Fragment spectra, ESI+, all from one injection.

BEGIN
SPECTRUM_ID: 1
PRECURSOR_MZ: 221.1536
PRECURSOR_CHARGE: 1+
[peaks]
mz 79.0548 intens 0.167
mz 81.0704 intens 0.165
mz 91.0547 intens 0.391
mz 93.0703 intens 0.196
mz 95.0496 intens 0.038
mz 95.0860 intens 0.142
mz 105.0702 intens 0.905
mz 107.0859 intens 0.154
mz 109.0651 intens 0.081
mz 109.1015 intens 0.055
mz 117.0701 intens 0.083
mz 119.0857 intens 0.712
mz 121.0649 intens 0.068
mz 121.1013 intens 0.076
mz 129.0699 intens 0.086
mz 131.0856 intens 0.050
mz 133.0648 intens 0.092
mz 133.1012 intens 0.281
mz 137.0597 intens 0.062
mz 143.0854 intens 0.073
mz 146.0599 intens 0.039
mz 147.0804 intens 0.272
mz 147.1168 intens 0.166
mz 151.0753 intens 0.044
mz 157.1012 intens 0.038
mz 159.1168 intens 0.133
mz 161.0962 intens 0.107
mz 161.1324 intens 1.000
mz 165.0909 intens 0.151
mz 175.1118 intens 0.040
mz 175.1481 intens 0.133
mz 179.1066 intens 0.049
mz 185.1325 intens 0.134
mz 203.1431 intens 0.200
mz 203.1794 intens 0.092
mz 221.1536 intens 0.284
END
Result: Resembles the [M+H-H2O]+ spectrum of Dihydrojasmonic Acid (CCCCCC1C(=O)CCC1CC(=O)O, m/z 195.1380); the precursor differs by +C2H2. That gives C14H21O2+. Most simply C2H2 more (two carbons and a double bond), position undetermined. Treat the relationship as a lead only. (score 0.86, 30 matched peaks). Eluted at 12.2 min.
Peaks:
- 79.0548 C6H7+
- 81.0704 C6H9+
- 91.0547 C7H7+
- 93.0703 C7H9+
- 95.0496 C6H7O+
- 95.0860 C7H11+
- 105.0702 C8H9+
- 107.0859 C8H11+
- 109.0651 C7H9O+
- 109.1015 C8H13+
- 117.0701 C9H9+
- 119.0857 C9H11+
- 121.0649 C8H9O+
- 121.1013 C9H13+
- 131.0856 C10H11+ (loss of C4H10O2)
- 133.0648 C9H9O+ (loss of C5H12O)
- 133.1012 C10H13+ (loss of C4H8O2)
- 143.0854 C11H11+ (loss of C3H10O2)
- 147.0804 C10H11O+ (loss of C4H10O)
- 147.1168 C11H15+ (loss of C3H6O2)
- 151.0753 C9H11O2+ (loss of C5H10)
- 157.1012 C12H13+ (loss of C2H8O2)
- 159.1168 C12H15+ (loss of C2H6O2)
- 161.0962 C11H13O+ (loss of C3H8O)
- 161.1324 C12H17+ (loss of C2H4O2)
- 165.0909 C10H13O2+ (loss of C4H8)
- 175.1481 C13H19+ (loss of CH2O2)
- 179.1066 C11H15O2+ (loss of C3H6)
- 185.1325 C14H17+ (loss of 2 H2O)
- 203.1431 C14H19O+ (loss of H2O)
- 221.1536 C14H21O2+ precursor

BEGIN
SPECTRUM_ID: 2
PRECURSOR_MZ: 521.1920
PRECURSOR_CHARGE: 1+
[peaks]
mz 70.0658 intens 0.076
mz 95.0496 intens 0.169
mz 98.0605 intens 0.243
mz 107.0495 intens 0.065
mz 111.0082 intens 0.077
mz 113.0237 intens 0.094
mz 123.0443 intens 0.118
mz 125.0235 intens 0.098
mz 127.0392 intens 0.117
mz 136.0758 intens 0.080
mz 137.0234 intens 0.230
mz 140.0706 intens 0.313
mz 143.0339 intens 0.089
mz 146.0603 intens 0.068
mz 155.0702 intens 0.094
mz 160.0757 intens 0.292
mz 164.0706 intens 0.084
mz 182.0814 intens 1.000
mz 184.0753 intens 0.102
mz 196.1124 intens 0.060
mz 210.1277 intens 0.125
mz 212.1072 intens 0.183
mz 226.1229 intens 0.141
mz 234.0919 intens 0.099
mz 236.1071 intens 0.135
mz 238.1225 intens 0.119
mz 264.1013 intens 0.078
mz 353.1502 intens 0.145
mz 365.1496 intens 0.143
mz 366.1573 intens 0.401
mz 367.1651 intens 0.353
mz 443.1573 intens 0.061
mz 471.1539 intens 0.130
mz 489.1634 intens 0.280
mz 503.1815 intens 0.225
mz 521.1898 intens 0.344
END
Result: C28H29N2O8+ fits the precursor and fragments; [M+H]+ of C28H28N2O8. Structure not assigned. Eluted at 12.2 min.
Peaks:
- 70.0658 C4H8N+
- 95.0496 C6H7O+
- 98.0605 C5H8NO+
- 107.0495 C7H7O+
- 111.0082 C5H3O3+
- 113.0237 C5H5O3+
- 123.0443 C7H7O2+
- 125.0235 C6H5O3+
- 127.0392 C6H7O3+
- 136.0758 C8H10NO+
- 137.0234 C7H5O3+
- 140.0706 C7H10NO2+
- 143.0339 C6H7O4+
- 146.0603 C9H8NO+
- 155.0702 C8H11O3+
- 160.0757 C10H10NO+
- 164.0706 C9H10NO2+
- 182.0814 C9H12NO3+
- 184.0753 C12H10NO+
- 196.1124 C14H14N+
- 210.1277 C15H16N+
- 212.1072 C14H14NO+
- 226.1229 C15H16NO+
- 234.0919 C16H12NO+
- 236.1071 C16H14NO+
- 238.1225 C16H16NO+
- 353.1502 C20H21N2O4+
- 365.1496 C21H21N2O4+
- 366.1573 C21H22N2O4+•
- 367.1651 C21H23N2O4+
- 503.1815 C28H27N2O7+ (loss of H2O)
- 521.1898 C28H29N2O8+ precursor

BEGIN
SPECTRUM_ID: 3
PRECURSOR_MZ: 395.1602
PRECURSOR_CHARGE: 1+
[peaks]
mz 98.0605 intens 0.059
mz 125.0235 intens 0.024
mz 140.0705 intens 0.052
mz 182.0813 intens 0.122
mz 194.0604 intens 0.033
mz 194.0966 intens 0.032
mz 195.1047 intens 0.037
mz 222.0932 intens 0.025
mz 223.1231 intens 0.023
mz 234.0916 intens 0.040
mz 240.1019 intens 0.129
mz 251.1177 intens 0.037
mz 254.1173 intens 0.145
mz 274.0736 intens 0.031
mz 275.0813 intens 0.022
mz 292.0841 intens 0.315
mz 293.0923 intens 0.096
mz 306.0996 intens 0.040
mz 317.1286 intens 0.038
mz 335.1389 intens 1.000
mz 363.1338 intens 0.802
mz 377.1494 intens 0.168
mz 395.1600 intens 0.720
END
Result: Likely formula C22H22N2O5 ([M+H]+, ion C22H23N2O5+). Estimated probability 0.94. Eluted at 12.3 min.
Peaks:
- 98.0605 C5H8NO+
- 140.0705 C7H10NO2+
- 182.0813 C9H12NO3+
- 234.0916 C16H12NO+
- 240.1019 C15H14NO2+
- 254.1173 C16H16NO2+
- 292.0841 C17H12N2O3+•
- 293.0923 C17H13N2O3+
- 335.1389 C20H19N2O3+ (loss of C2H4O2)
- 363.1338 C21H19N2O4+ (loss of CH4O)
- 377.1494 C22H21N2O4+ (loss of H2O)
- 395.1600 C22H23N2O5+ precursor

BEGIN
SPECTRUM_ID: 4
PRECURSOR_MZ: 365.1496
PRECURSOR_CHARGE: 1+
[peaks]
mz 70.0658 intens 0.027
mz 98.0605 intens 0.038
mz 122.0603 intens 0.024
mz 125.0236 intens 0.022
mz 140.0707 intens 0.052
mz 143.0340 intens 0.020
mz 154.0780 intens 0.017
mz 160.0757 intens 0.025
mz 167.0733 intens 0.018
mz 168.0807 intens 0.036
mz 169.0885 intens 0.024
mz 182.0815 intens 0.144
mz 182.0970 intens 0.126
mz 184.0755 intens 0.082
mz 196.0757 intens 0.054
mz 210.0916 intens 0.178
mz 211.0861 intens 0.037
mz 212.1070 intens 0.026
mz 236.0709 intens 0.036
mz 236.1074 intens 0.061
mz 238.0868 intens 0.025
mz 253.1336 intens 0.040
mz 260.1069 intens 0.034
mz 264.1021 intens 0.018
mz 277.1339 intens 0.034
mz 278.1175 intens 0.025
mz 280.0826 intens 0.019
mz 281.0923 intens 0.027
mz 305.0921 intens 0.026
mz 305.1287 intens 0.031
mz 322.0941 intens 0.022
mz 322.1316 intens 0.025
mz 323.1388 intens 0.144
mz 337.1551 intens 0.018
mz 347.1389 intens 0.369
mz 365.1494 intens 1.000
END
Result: Likely formula C21H20N2O4 ([M+H]+, ion C21H21N2O4+). Estimated probability 0.87. Eluted at 12.3 min.
Peaks:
- 70.0658 C4H8N+
- 98.0605 C5H8NO+
- 122.0603 C7H8NO+
- 125.0236 C6H5O3+
- 140.0707 C7H10NO2+
- 143.0340 C6H7O4+
- 160.0757 C10H10NO+
- 168.0807 C12H10N+
- 182.0815 C9H12NO3+
- 182.0970 C13H12N+
- 184.0755 C12H10NO+
- 196.0757 C13H10NO+
- 210.0916 C14H12NO+
- 211.0861 C13H11N2O+
- 212.1070 C14H14NO+
- 236.0709 C15H10NO2+
- 236.1074 C16H14NO+
- 238.0868 C15H12NO2+
- 253.1336 C16H17N2O+
- 260.1069 C18H14NO+
- 264.1021 C17H14NO2+
- 277.1339 C18H17N2O+ (loss of C3H4O3)
- 278.1175 C18H16NO2+ (loss of C3H5NO2)
- 281.0923 C16H13N2O3+ (loss of C5H8O)
- 305.0921 C18H13N2O3+ (loss of C3H8O)
- 305.1287 C19H17N2O2+ (loss of C2H4O2)
- 323.1388 C19H19N2O3+ (loss of C2H2O)
- 337.1551 C20H21N2O3+ (loss of CO)
- 347.1389 C21H19N2O3+ (loss of H2O)
- 365.1494 C21H21N2O4+ precursor

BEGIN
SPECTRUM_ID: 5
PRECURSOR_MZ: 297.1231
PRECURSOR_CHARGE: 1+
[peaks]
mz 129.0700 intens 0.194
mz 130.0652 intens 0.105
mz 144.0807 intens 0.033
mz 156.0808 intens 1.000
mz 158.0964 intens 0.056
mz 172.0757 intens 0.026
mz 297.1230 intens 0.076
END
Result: Likely formula C17H16N2O3 ([M+H]+, ion C17H17N2O3+). Estimated probability 0.84. Eluted at 12.3 min.
Peaks:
- 129.0700 C10H9+
- 130.0652 C9H8N+
- 156.0808 C11H10N+
- 158.0964 C11H12N+
- 297.1230 C17H17N2O3+ precursor

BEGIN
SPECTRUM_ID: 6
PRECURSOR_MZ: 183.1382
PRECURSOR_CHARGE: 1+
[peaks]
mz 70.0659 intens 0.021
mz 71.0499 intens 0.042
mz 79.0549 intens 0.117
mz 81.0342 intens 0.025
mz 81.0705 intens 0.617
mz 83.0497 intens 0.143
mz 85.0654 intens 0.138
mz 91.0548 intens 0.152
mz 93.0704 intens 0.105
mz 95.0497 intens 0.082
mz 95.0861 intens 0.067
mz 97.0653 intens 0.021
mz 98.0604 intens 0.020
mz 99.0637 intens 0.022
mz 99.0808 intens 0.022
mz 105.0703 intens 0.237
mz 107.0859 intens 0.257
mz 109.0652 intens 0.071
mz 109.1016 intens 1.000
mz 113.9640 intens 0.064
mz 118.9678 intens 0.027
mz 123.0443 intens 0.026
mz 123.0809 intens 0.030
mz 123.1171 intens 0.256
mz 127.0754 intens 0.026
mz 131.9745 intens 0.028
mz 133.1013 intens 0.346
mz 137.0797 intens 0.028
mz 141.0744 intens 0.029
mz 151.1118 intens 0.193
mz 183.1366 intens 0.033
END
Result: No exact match. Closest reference: 3-hydroxy-4-decenoic acid, CCCCCC=CC(O)CC(=O)O ([M+H-H2O]+ 169.1223), shifted by +14.0157 (+CH2). Ion formula C11H19O2+. Probably one more CH2 (methylated form or homolog); the site is not known. The formula is firmer than the structure. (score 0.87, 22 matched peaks). Eluted at 12.7 min.
Peaks:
- 71.0499 C4H7O+
- 79.0549 C6H7+
- 81.0342 C5H5O+
- 81.0705 C6H9+
- 83.0497 C5H7O+
- 85.0654 C5H9O+ (loss of C6H10O)
- 91.0548 C7H7+ (loss of C4H12O2)
- 93.0704 C7H9+ (loss of C4H10O2)
- 95.0497 C6H7O+ (loss of C5H12O)
- 95.0861 C7H11+ (loss of C4H8O2)
- 97.0653 C6H9O+ (loss of C5H10O)
- 99.0808 C6H11O+ (loss of C5H8O)
- 105.0703 C8H9+ (loss of C3H10O2)
- 107.0859 C8H11+ (loss of C3H8O2)
- 109.0652 C7H9O+ (loss of C4H10O)
- 109.1016 C8H13+ (loss of C3H6O2)
- 123.0809 C8H11O+ (loss of C3H8O)
- 123.1171 C9H15+ (loss of C2H4O2)
- 127.0754 C7H11O2+ (loss of C4H8)
- 133.1013 C10H13+ (loss of CH6O2)
- 151.1118 C10H15O+ (loss of CH4O)
- 183.1366 C11H19O2+ precursor

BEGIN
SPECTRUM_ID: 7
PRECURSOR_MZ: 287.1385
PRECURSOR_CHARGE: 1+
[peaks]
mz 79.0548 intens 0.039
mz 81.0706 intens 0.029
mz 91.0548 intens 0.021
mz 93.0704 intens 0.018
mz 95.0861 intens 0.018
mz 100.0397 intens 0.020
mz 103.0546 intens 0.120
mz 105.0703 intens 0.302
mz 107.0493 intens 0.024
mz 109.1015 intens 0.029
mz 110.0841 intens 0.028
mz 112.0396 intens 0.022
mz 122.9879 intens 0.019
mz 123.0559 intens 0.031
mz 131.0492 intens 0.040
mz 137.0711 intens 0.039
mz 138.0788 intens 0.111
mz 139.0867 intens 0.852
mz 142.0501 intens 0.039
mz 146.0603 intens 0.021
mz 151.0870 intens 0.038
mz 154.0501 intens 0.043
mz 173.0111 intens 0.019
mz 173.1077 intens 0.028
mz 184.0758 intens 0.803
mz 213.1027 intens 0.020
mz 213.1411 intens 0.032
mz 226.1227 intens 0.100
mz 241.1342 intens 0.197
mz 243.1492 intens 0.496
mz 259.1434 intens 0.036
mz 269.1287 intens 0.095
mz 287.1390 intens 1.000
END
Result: C16H19N2O3+ fits the precursor and fragments; [M+H]+ of C16H18N2O3. Structure not assigned. Eluted at 12.7 min.
Peaks:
- 79.0548 C6H7+
- 103.0546 C8H7+
- 105.0703 C8H9+
- 131.0492 C9H7O+
- 137.0711 C7H9N2O+
- 138.0788 C7H10N2O+•
- 139.0867 C7H11N2O+
- 142.0501 C6H8NO3+
- 151.0870 C8H11N2O+
- 154.0501 C7H8NO3+
- 184.0758 C12H10NO+
- 226.1227 C15H16NO+ (loss of CH3NO2)
- 241.1342 C15H17N2O+ (loss of CH2O2)
- 243.1492 C15H19N2O+ (loss of CO2)
- 269.1287 C16H17N2O2+ (loss of H2O)
- 287.1390 C16H19N2O3+ precursor

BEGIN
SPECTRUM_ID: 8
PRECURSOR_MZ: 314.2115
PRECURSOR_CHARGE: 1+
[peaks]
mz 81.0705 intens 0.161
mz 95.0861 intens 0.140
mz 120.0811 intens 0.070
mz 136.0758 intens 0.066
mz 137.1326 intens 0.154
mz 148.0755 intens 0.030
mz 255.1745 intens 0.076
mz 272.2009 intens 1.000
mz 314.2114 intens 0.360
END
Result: Composition C20H28NO2+; not identified further. Estimated probability 0.91. Eluted at 12.7 min.
Peaks:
- 81.0705 C6H9+
- 95.0861 C7H11+
- 120.0811 C8H10N+
- 136.0758 C8H10NO+
- 137.1326 C10H17+
- 255.1745 C18H23O+ (loss of C2H5NO)
- 272.2009 C18H26NO+ (loss of C2H2O)
- 314.2114 C20H28NO2+ precursor

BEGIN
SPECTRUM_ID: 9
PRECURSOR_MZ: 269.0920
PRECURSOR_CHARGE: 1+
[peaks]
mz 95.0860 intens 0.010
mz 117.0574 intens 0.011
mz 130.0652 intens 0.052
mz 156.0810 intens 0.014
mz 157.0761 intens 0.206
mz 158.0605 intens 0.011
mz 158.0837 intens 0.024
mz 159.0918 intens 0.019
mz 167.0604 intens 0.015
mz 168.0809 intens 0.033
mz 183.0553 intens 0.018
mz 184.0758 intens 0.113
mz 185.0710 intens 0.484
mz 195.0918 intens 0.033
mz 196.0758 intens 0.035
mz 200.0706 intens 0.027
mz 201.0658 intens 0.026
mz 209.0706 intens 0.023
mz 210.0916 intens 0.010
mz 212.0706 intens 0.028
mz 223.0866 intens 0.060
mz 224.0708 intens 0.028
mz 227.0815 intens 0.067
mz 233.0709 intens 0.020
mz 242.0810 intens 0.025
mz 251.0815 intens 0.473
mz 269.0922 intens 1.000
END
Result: Likely formula C15H12N2O3 ([M+H]+, ion C15H13N2O3+). Estimated probability 0.87. Eluted at 12.8 min.
Peaks:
- 130.0652 C9H8N+
- 157.0761 C10H9N2+
- 168.0809 C12H10N+
- 184.0758 C12H10NO+ (loss of C3H3NO2)
- 185.0710 C11H9N2O+ (loss of C4H4O2)
- 195.0918 C13H11N2+ (loss of C2H2O3)
- 196.0758 C13H10NO+ (loss of C2H3NO2)
- 200.0706 C12H10NO2+ (loss of C3H3NO)
- 201.0658 C11H9N2O2+ (loss of C4H4O)
- 209.0706 C13H9N2O+ (loss of C2H4O2)
- 212.0706 C13H10NO2+ (loss of C2H3NO)
- 223.0866 C14H11N2O+ (loss of CH2O2)
- 224.0708 C14H10NO2+ (loss of CH3NO)
- 227.0815 C13H11N2O2+ (loss of C2H2O)
- 233.0709 C15H9N2O+ (loss of 2 H2O)
- 242.0810 C14H12NO3+ (loss of HCN)
- 251.0815 C15H11N2O2+ (loss of H2O)
- 269.0922 C15H13N2O3+ precursor

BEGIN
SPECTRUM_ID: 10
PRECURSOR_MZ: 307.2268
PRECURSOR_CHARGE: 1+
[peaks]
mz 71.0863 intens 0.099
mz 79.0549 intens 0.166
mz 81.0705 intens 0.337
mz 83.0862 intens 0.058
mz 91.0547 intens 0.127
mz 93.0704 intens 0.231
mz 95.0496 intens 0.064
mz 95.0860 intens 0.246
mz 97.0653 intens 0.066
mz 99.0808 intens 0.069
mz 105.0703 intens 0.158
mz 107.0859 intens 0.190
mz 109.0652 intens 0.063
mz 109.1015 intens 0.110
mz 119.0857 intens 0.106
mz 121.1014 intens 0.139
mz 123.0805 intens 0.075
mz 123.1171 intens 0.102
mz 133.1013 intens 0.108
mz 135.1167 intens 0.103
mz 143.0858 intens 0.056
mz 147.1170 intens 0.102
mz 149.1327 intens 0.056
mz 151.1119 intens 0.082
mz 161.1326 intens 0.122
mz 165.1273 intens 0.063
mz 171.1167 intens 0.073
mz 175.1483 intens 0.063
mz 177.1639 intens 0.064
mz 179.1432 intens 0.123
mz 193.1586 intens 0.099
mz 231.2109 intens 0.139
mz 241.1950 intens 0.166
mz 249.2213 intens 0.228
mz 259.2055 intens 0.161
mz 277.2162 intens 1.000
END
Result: Composition C19H31O3+; not identified further. Another ion of the same compound would help confirm this. Estimated probability 0.93. Eluted at 13.1 min.
Peaks:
- 71.0863 C5H11+
- 79.0549 C6H7+
- 81.0705 C6H9+
- 83.0862 C6H11+
- 91.0547 C7H7+
- 93.0704 C7H9+
- 95.0496 C6H7O+
- 95.0860 C7H11+
- 97.0653 C6H9O+
- 99.0808 C6H11O+
- 105.0703 C8H9+
- 107.0859 C8H11+
- 109.0652 C7H9O+
- 109.1015 C8H13+
- 119.0857 C9H11+
- 121.1014 C9H13+
- 123.0805 C8H11O+
- 123.1171 C9H15+
- 133.1013 C10H13+
- 135.1167 C10H15+
- 143.0858 C11H11+
- 147.1170 C11H15+
- 149.1327 C11H17+
- 151.1119 C10H15O+
- 161.1326 C12H17+
- 165.1273 C11H17O+
- 175.1483 C13H19+
- 177.1639 C13H21+
- 179.1432 C12H19O+
- 193.1586 C13H21O+
- 231.2109 C17H27+ (loss of C2H4O3)
- 241.1950 C18H25+ (loss of CH6O3)
- 249.2213 C17H29O+ (loss of C2H2O2)
- 259.2055 C18H27O+ (loss of CH4O2)
- 277.2162 C18H29O2+ (loss of CH2O)

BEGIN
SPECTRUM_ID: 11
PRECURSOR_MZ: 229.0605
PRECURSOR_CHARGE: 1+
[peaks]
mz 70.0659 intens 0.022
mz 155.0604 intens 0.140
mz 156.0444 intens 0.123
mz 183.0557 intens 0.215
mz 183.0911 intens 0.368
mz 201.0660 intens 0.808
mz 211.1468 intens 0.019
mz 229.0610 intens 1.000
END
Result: Likely formula C12H8N2O3 ([M+H]+, ion C12H9N2O3+). Estimated probability 0.95. Eluted at 13.3 min.
Candidates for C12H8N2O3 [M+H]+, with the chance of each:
- 15% 1-hydroxy-9H-pyrido[3,4-b]indole-3-carboxylic acid, O=C(O)c1cc2c([nH]c3ccccc32)c(O)n1
- 3% 4-oxo-1,5-dihydropyrido[3,2-b]indole-2-carboxylic acid, O=C(O)c1cc(=O)c2[nH]c3ccccc3c2[nH]1
- 82% none of these
Peaks:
- 155.0604 C10H7N2+ (loss of C2H2O3)
- 156.0444 C10H6NO+ (loss of C2H3NO2)
- 183.0557 C11H7N2O+ (loss of CH2O2)
- 201.0660 C11H9N2O2+ (loss of CO)
- 229.0610 C12H9N2O3+ precursor

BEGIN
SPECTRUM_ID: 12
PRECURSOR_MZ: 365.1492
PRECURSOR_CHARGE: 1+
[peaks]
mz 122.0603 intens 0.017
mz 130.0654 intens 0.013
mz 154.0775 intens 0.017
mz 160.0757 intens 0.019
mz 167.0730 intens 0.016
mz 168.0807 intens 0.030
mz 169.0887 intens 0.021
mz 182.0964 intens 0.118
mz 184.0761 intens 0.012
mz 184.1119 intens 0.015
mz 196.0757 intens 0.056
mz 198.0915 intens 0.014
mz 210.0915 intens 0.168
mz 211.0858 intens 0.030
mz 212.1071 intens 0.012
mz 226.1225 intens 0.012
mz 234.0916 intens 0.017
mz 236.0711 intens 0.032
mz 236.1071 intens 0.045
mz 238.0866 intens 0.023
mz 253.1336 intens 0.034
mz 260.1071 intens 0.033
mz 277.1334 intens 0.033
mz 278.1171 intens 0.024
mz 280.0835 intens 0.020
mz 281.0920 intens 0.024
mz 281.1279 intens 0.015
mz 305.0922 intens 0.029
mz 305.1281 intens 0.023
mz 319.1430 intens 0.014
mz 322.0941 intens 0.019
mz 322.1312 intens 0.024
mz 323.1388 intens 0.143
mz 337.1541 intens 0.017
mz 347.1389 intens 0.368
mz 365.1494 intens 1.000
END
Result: Likely formula C21H20N2O4 ([M+H]+, ion C21H21N2O4+). Estimated probability 0.88. Eluted at 13.4 min.
Peaks:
- 122.0603 C7H8NO+
- 160.0757 C10H10NO+
- 168.0807 C12H10N+
- 182.0964 C13H12N+
- 184.1119 C13H14N+
- 196.0757 C13H10NO+
- 210.0915 C14H12NO+
- 234.0916 C16H12NO+
- 236.0711 C15H10NO2+
- 236.1071 C16H14NO+
- 238.0866 C15H12NO2+
- 253.1336 C16H17N2O+
- 260.1071 C18H14NO+
- 277.1334 C18H17N2O+ (loss of C3H4O3)
- 281.0920 C16H13N2O3+ (loss of C5H8O)
- 305.0922 C18H13N2O3+ (loss of C3H8O)
- 323.1388 C19H19N2O3+ (loss of C2H2O)
- 347.1389 C21H19N2O3+ (loss of H2O)
- 365.1494 C21H21N2O4+ precursor

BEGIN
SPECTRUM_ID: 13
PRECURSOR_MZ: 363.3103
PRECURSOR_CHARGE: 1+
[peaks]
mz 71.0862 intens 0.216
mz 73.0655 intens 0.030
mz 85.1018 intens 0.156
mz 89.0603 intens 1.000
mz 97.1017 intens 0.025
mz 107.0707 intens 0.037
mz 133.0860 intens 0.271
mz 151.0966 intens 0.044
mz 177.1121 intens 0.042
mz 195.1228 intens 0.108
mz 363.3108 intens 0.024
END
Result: Composition C20H43O5+; not identified further. Likely class: Organooxygen compounds. Estimated probability 1.00. Eluted at 13.4 min.
Peaks:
- 71.0862 C5H11+
- 85.1018 C6H13+
- 151.0966 C6H15O4+
- 195.1228 C8H19O5+
- 363.3108 C20H43O5+ precursor

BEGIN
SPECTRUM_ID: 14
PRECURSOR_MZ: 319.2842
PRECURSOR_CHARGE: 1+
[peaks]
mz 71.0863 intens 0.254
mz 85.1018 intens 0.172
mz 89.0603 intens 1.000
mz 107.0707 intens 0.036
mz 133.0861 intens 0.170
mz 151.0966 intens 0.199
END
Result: Putatively Triethylene Glycol Monododecyl Ether (C18H38O4, [M+H]+): CCCCCCCCCCCCOCCOCCOCCO Chain, branch and double-bond positions are not determined. Eluted at 13.5 min.
Peaks:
- 71.0863 C5H11+
- 85.1018 C6H13+
- 107.0707 C4H11O3+
- 151.0966 C6H15O4+

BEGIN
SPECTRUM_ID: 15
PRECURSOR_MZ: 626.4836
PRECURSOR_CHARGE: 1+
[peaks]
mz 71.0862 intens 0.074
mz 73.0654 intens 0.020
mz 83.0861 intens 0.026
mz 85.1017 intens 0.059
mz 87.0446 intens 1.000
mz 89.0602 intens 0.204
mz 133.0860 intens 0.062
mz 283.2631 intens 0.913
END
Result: Likely formula C32H64O10 ([M+NH4]+, ion C32H68NO10+). Estimated probability 0.98. Eluted at 14.5 min.
Candidates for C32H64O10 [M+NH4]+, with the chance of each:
- 48% CCCCCCCCCCCCCCCC(=O)OCCOCCOCCOCCOCCOCCOCCOCCO
- 52% none of these
Peaks:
- 71.0862 C5H11+
- 85.1017 C6H13+
- 87.0446 C4H7O2+
- 89.0602 C4H9O2+
- 133.0860 C6H13O3+
- 283.2631 C18H35O2+

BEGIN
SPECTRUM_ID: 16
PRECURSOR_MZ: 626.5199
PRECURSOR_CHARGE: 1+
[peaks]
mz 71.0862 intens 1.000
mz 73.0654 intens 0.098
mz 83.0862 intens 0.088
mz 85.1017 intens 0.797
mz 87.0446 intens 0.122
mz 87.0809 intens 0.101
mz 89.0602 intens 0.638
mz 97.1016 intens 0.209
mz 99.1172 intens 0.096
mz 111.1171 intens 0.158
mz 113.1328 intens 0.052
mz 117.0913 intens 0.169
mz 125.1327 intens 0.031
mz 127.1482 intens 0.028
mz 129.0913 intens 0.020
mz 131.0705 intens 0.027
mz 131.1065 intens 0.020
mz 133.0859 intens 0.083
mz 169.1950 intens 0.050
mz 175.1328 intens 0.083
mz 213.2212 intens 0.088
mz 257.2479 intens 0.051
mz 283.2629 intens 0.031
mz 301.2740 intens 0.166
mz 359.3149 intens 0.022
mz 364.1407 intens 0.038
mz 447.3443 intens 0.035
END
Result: Likely formula C33H68O9 ([M+NH4]+, ion C33H72NO9+). Likely class: Organooxygen compounds. Estimated probability 0.93. Eluted at 14.7 min.
Peaks:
- 71.0862 C5H11+
- 73.0654 C4H9O+
- 83.0862 C6H11+
- 85.1017 C6H13+
- 87.0446 C4H7O2+
- 87.0809 C5H11O+
- 97.1016 C7H13+
- 99.1172 C7H15+
- 111.1171 C8H15+
- 113.1328 C8H17+
- 117.0913 C6H13O2+
- 169.1950 C12H25+
- 175.1328 C9H19O3+
- 213.2212 C14H29O+
- 257.2479 C16H33O2+
- 301.2740 C18H37O3+

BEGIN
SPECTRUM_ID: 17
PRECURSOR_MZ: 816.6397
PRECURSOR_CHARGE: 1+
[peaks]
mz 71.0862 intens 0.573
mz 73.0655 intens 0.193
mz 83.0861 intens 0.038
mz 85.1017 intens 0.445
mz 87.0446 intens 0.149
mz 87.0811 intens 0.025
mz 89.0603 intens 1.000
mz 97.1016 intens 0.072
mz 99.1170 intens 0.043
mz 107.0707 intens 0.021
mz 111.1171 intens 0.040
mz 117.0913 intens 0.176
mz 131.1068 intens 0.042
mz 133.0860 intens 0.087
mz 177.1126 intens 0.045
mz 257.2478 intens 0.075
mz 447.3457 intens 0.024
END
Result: Likely formula C42H86O13 ([M+NH4]+, ion C42H90NO13+). Likely class: Organooxygen compounds. Estimated probability 0.95. Eluted at 14.7 min.
Candidates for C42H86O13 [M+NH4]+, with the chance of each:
- 49% CCCCCCCCCCCCCCCCCCOCCOCCOCCOCCOCCOCCOCCOCCOCCOCCOCCOCCO
- 51% none of these
Peaks:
- 71.0862 C5H11+
- 73.0655 C4H9O+
- 85.1017 C6H13+
- 87.0446 C4H7O2+
- 89.0603 C4H9O2+
- 97.1016 C7H13+
- 99.1170 C7H15+
- 117.0913 C6H13O2+
- 131.1068 C7H15O2+
- 133.0860 C6H13O3+
- 177.1126 C8H17O4+
- 257.2478 C16H33O2+

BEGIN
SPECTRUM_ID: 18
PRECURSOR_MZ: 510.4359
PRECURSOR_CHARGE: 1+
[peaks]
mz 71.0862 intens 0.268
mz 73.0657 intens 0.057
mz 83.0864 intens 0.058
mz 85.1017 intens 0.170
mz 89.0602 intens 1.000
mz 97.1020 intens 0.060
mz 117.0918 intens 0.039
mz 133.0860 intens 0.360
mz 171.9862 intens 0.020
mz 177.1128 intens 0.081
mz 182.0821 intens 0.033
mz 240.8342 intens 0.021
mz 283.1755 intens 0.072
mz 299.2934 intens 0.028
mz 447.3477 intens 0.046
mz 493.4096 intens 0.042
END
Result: Likely formula C27H56O7 ([M+NH4]+, ion C27H60NO7+). Likely class: Organooxygen compounds. Estimated probability 0.96. Eluted at 14.7 min.
Candidates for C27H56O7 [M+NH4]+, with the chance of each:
- 50% CCCCCCCCCCCCCCCOCCOCCOCCOCCOCCOCCO
- 50% none of these
Peaks:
- 71.0862 C5H11+
- 73.0657 C4H9O+
- 83.0864 C6H11+
- 85.1017 C6H13+
- 97.1020 C7H13+
- 283.1755 C12H27O7+
- 493.4096 C27H57O7+ (loss of NH3)

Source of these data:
Organism listed for the study: Streptomyces
Acquired on: Q Exactive
Sample metadata: extract: methanol; genotype: wild type
Study: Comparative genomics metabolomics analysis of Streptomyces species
